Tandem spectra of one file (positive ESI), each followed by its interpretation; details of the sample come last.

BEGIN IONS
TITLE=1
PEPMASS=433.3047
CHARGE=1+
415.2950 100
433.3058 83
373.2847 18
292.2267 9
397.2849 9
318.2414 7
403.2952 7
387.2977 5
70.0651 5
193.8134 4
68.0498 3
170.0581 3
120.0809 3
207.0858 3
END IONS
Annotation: Ion formula C23H42N2NaO4+; adduct and structure open. This ion alone may not settle the call. Confidence 0.93. Observed at 8.9 min.
Peak assignments: 70.0651 C4H8N+; 292.2267 C18H30NO2+; 373.2847 C23H37N2O2+ loss of H5NaO2; 387.2977 C22H40N2NaO2+ loss of CH2O2; 415.2950 C23H40N2NaO3+ loss of H2O; 433.3058 precursor

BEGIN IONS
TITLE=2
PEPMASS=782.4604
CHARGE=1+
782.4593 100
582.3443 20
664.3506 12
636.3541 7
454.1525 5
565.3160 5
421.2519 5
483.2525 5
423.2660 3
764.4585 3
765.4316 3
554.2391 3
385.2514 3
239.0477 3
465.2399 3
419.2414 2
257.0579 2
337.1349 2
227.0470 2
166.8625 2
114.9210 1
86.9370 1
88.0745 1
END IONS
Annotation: No annotation. Observed at 8.9 min.

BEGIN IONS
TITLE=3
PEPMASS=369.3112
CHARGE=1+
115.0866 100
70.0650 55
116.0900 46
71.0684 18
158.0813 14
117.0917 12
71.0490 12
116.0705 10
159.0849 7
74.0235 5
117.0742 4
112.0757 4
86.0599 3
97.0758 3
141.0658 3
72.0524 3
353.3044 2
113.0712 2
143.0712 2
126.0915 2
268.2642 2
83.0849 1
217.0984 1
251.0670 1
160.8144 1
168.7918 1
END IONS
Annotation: Ion formula C21H41N2O3+; adduct and structure open. Likely class: Carboxylic acids and derivatives. Confidence 0.95. Observed at 9.0 min.
Peak assignments: 70.0650 C4H8N+; 71.0490 C4H7O+; 74.0235 C2H4NO2+; 115.0866 C5H11N2O+; 116.0705 C5H10NO2+; 158.0813 C7H12NO3+

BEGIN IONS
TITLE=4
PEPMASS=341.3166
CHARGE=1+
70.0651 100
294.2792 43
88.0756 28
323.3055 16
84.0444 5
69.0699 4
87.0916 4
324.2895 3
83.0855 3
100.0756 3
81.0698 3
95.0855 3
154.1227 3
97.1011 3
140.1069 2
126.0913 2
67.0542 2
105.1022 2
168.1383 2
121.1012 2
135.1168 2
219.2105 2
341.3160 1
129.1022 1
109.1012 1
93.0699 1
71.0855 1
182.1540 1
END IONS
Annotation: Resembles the [M+H]+ spectrum of FA 16:1 amide of ornithine (m/z 369.3112); the precursor differs by -CO. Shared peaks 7, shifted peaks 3. Formula C20H40N2O2, [M+H]+. Treat the relationship as a lead only. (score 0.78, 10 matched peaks). Observed at 9.0 min.
Peak assignments: 67.0542 C5H7+; 69.0699 C5H9+; 70.0651 C4H8N+; 81.0698 C6H9+; 83.0855 C6H11+; 87.0916 C4H11N2+; 88.0756 C4H10NO+; 93.0699 C7H9+; 95.0855 C7H11+; 97.1011 C7H13+; 105.1022 C4H13N2O+; 121.1012 C9H13+; 135.1168 C10H15+; 341.3160 precursor

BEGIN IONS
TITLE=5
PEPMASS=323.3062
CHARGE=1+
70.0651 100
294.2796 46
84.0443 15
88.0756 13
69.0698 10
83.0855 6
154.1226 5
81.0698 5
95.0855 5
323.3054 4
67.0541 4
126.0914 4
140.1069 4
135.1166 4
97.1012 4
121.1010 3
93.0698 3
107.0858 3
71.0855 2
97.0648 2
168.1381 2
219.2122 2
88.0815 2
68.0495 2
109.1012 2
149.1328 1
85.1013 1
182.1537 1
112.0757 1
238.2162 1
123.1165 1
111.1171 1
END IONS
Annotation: Ion formula probably C20H39N2O+. This ion alone may not settle the call. Confidence 0.66. May be an in-source fragment of scan 4. Observed at 9.0 min.
Peak assignments: 67.0541 C5H7+; 69.0698 C5H9+; 70.0651 C4H8N+; 81.0698 C6H9+; 83.0855 C6H11+; 84.0443 C4H6NO+; 88.0756 C4H10NO+; 95.0855 C7H11+; 126.0914 C7H12NO+; 154.1226 C9H16NO+; 294.2796 C19H36NO+ loss of CH3N; 323.3054 precursor

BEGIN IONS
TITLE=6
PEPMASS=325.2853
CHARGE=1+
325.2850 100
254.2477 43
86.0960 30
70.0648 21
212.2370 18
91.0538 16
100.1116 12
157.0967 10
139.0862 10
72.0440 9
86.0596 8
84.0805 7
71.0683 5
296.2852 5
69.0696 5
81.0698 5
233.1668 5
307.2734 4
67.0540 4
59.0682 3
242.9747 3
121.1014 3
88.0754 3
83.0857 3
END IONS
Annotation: Ion formula C19H37N2O2+; adduct and structure open. Confidence 0.97. Observed at 9.0 min.
Peak assignments: 67.0540 C5H7+; 69.0696 C5H9+; 70.0648 C4H8N+; 72.0440 C3H6NO+; 81.0698 C6H9+; 83.0857 C6H11+; 84.0805 C5H10N+; 86.0596 C4H8NO+; 86.0960 C5H12N+; 88.0754 C4H10NO+; 91.0538 C7H7+; 100.1116 C6H14N+; 121.1014 C9H13+; 139.0862 C7H11N2O+; 157.0967 C7H13N2O2+; 212.2370 C14H30N+; 254.2477 C16H32NO+ loss of C3H5NO; 307.2734 C19H35N2O+ loss of H2O; 325.2850 precursor

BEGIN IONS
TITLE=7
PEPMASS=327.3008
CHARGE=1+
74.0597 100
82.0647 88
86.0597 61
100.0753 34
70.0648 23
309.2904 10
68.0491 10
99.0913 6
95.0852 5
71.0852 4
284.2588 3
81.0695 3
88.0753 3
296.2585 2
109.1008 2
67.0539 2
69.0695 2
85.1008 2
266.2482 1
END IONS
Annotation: C19H39N2O2+; most likely C19H38N2O2 as [M+H]+. No structure assigned. Confidence 0.86. Observed at 9.0 min.
Peak assignments: 68.0491 C4H6N+; 70.0648 C4H8N+; 74.0597 C3H8NO+; 82.0647 C5H8N+; 86.0597 C4H8NO+; 95.0852 C7H11+; 99.0913 C5H11N2+; 100.0753 C5H10NO+; 309.2904 C19H37N2O+ loss of H2O

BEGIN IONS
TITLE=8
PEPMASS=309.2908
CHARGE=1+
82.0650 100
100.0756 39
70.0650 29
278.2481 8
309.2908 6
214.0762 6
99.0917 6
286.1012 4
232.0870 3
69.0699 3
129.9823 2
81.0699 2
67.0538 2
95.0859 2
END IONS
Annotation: Ion formula C19H37N2O+; adduct and structure open. Confidence 1.00. Observed at 9.0 min.
Peak assignments: 70.0650 C4H8N+; 82.0650 C5H8N+; 99.0917 C5H11N2+; 100.0756 C5H10NO+; 278.2481 C18H32NO+ loss of CH5N; 309.2908 precursor

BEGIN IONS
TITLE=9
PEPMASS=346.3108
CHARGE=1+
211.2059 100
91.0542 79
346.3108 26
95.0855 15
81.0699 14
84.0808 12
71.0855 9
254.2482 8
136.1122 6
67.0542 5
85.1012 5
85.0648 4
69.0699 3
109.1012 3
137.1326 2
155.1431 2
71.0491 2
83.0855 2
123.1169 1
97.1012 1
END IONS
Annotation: C23H40NO+; most likely C23H40NO as [M]+. No structure assigned. Confidence 0.76. Observed at 9.1 min.
Peak assignments: 67.0542 C5H7+; 71.0855 C5H11+; 81.0699 C6H9+; 84.0808 C5H10N+; 85.0648 C5H9O+; 85.1012 C6H13+; 91.0542 C7H7+; 95.0855 C7H11+; 136.1122 C9H14N+; 211.2059 C14H27O+; 254.2482 C16H32NO+ loss of C7H8; 346.3108 precursor
Candidates for C23H40NO [M]+, with the chance of each: CCCCCCCCCC(=O)CCCC[N+](C)(C)Cc1ccccc1 (in silico): 0.19; not listed: 0.81

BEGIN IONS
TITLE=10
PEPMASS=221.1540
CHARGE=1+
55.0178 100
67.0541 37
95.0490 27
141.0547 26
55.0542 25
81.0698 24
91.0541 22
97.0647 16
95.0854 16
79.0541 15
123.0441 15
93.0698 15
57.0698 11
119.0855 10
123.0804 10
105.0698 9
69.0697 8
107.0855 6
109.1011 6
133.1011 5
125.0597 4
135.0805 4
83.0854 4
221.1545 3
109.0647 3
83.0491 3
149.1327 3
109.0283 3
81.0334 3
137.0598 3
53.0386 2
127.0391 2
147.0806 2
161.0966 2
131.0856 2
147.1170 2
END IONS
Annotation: Ion formula C14H21O2+; adduct and structure open. Confidence 1.00. Observed at 9.1 min.
Peak assignments: 55.0178 C3H3O+; 55.0542 C4H7+; 57.0698 C4H9+; 67.0541 C5H7+; 69.0697 C5H9+; 79.0541 C6H7+; 81.0698 C6H9+; 91.0541 C7H7+; 93.0698 C7H9+; 95.0490 C6H7O+; 95.0854 C7H11+; 97.0647 C6H9O+; 105.0698 C8H9+; 107.0855 C8H11+; 109.1011 C8H13+; 119.0855 C9H11+; 123.0441 C7H7O2+ loss of C7H14; 123.0804 C8H11O+ loss of C6H10O; 125.0597 C7H9O2+ loss of C7H12; 133.1011 C10H13+ loss of C4H8O2; 221.1545 precursor

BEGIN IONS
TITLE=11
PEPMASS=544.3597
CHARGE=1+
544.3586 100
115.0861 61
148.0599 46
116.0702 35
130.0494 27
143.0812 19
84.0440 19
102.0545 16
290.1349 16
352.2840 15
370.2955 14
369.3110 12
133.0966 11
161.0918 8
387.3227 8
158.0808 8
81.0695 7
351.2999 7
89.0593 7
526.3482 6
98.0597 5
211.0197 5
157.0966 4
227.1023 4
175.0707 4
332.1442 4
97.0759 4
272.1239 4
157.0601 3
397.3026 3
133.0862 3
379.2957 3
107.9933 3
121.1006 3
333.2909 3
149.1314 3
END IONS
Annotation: C27H50N3O8+; most likely C27H49N3O8 as [M+H]+. No structure assigned. Confidence 0.99. Observed at 9.1 min.
Peak assignments: 81.0695 C6H9+; 84.0440 C4H6NO+; 97.0759 C5H9N2+; 98.0597 C5H8NO+; 102.0545 C4H8NO2+; 107.9933 CH2NO5+; 115.0861 C5H11N2O+; 116.0702 C5H10NO2+; 121.1006 C9H13+; 130.0494 C5H8NO3+; 133.0966 C5H13N2O2+; 143.0812 C6H11N2O2+; 148.0599 C5H10NO4+; 157.0601 C6H9N2O3+; 157.0966 C7H13N2O2+; 158.0808 C7H12NO3+; 161.0918 C6H13N2O3+; 175.0707 C6H11N2O4+; 211.0197 C4H7N2O8+; 227.1023 C10H15N2O4+; 272.1239 C11H18N3O5+; 290.1349 C11H20N3O6+; 332.1442 C13H22N3O7+; 333.2909 C21H37N2O+; 351.2999 C21H39N2O2+; 352.2840 C21H38NO3+; 369.3110 C21H41N2O3+; 370.2955 C21H40NO4+; 379.2957 C22H39N2O3+; 387.3227 C21H43N2O4+; 526.3482 C27H48N3O7+ loss of H2O; 544.3586 precursor

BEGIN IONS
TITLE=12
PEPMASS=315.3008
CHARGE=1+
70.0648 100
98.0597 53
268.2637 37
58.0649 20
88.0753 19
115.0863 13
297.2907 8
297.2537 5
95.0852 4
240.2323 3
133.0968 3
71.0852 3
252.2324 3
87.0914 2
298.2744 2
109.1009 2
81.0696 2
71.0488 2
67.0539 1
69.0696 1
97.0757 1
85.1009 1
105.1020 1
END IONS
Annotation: Ion formula C18H39N2O2+; adduct and structure open. Confidence 1.00. Observed at 9.1 min.
Peak assignments: 58.0649 C3H8N+; 70.0648 C4H8N+; 88.0753 C4H10NO+; 98.0597 C5H8NO+; 115.0863 C5H11N2O+; 268.2637 C17H34NO+ loss of CH5NO; 297.2907 C18H37N2O+ loss of H2O

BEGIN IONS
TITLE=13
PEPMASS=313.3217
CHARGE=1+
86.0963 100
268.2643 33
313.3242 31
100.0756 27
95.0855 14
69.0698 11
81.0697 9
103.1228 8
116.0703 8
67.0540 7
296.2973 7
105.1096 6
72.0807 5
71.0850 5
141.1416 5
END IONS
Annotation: C19H41N2O+; most likely C19H40N2O as [M+H]+. No structure assigned. Likely class: Fatty Acyls. Confidence 0.82. Observed at 9.1 min.
Peak assignments: 67.0540 C5H7+; 69.0698 C5H9+; 71.0850 C5H11+; 72.0807 C4H10N+; 81.0697 C6H9+; 86.0963 C5H12N+; 95.0855 C7H11+; 100.0756 C5H10NO+; 103.1228 C5H15N2+; 268.2643 C17H34NO+ loss of C2H7N; 313.3242 precursor

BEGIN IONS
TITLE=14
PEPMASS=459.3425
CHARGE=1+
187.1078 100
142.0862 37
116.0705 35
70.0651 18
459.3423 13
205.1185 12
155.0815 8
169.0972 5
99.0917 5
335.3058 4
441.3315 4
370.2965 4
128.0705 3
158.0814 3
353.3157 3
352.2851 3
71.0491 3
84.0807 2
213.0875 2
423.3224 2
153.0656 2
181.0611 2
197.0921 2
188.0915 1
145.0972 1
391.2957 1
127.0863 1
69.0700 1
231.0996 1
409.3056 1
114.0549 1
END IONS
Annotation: C24H47N2O6+; most likely C24H46N2O6 as [M+H]+. No structure assigned. Likely class: Carboxylic acids and derivatives. Confidence 0.99. Observed at 9.1 min.
Peak assignments: 70.0651 C4H8N+; 99.0917 C5H11N2+; 116.0705 C5H10NO2+; 142.0862 C7H12NO2+; 155.0815 C7H11N2O2+; 169.0972 C8H13N2O2+; 187.1078 C8H15N2O3+; 205.1185 C8H17N2O4+; 335.3058 C21H39N2O+; 459.3423 precursor

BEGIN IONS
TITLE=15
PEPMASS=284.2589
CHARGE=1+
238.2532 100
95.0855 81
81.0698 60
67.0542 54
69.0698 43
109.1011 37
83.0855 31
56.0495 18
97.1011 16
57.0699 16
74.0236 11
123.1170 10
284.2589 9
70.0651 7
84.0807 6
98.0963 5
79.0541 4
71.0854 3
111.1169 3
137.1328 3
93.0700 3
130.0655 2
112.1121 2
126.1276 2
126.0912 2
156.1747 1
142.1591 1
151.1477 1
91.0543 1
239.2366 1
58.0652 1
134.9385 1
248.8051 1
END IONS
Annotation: C17H34NO2+; most likely C17H33NO2 as [M+H]+. No structure assigned. Confidence 0.91. Observed at 9.1 min.
Peak assignments: 56.0495 C3H6N+; 57.0699 C4H9+; 67.0542 C5H7+; 69.0698 C5H9+; 70.0651 C4H8N+; 74.0236 C2H4NO2+; 81.0698 C6H9+; 83.0855 C6H11+; 84.0807 C5H10N+; 95.0855 C7H11+; 97.1011 C7H13+; 98.0963 C6H12N+; 109.1011 C8H13+; 123.1170 C9H15+; 238.2532 C16H32N+ loss of CH2O2; 284.2589 precursor
Candidates for C17H33NO2 [M+H]+, with the chance of each: CCCCCCCCCCCC1CCCC(C(=O)O)N1 (in silico): 0.09; CCCCCCC=CCCCCCCCC(N)C(=O)O (in silico): 0.08; 5-dodecylpyrrolidine-2-carboxylic acid, CCCCCCCCCCCCC1CCC(C(=O)O)N1: 0.08; not listed: 0.75

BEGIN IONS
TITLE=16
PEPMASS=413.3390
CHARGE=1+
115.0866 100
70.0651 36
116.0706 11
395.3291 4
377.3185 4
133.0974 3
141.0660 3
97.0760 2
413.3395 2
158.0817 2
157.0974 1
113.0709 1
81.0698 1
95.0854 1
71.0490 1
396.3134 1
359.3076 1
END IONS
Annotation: Ion formula C23H45N2O4+; adduct and structure open. Likely class: Carboxylic acids and derivatives. Confidence 1.00. Observed at 9.1 min.
Peak assignments: 70.0651 C4H8N+; 115.0866 C5H11N2O+; 116.0706 C5H10NO2+; 413.3395 precursor

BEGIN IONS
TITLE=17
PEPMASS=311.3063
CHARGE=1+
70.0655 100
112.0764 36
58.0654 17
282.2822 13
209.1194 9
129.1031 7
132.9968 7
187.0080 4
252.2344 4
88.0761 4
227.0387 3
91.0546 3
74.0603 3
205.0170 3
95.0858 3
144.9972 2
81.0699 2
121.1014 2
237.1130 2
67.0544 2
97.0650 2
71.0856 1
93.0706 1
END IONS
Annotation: C19H39N2O+; most likely C19H38N2O as [M+H]+. No structure assigned. Confidence 0.94. Observed at 9.2 min.
Peak assignments: 58.0654 C3H8N+; 70.0655 C4H8N+; 112.0764 C6H10NO+; 129.1031 C6H13N2O+

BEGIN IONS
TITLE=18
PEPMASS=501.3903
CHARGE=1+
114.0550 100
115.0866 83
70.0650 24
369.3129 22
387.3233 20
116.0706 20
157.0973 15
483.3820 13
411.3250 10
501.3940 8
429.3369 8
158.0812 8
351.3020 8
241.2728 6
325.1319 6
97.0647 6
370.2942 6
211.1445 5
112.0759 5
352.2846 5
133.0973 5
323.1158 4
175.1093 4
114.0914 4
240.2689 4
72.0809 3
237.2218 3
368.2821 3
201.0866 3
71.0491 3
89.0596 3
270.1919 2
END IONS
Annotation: Ion formula probably C27H53N2O6+. Confidence 0.81. Observed at 9.2 min.
Peak assignments: 70.0650 C4H8N+; 97.0647 C6H9O+; 112.0759 C6H10NO+; 114.0550 C5H8NO2+; 115.0866 C5H11N2O+; 116.0706 C5H10NO2+; 133.0973 C5H13N2O2+; 157.0973 C7H13N2O2+; 158.0812 C7H12NO3+; 211.1445 C11H19N2O2+; 351.3020 C21H39N2O2+; 352.2846 C21H38NO3+; 369.3129 C21H41N2O3+; 370.2942 C21H40NO4+; 387.3233 C21H43N2O4+; 501.3940 precursor

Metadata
Organism or sample type: Burkholderia
Mass spectrometer: Orbitrap ID-X
Preparation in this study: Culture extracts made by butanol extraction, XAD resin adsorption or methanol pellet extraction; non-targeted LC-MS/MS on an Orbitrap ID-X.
Extract: butanol
Method: Orbitrap ID-X LC-MS/MS
Medium: M20
Project: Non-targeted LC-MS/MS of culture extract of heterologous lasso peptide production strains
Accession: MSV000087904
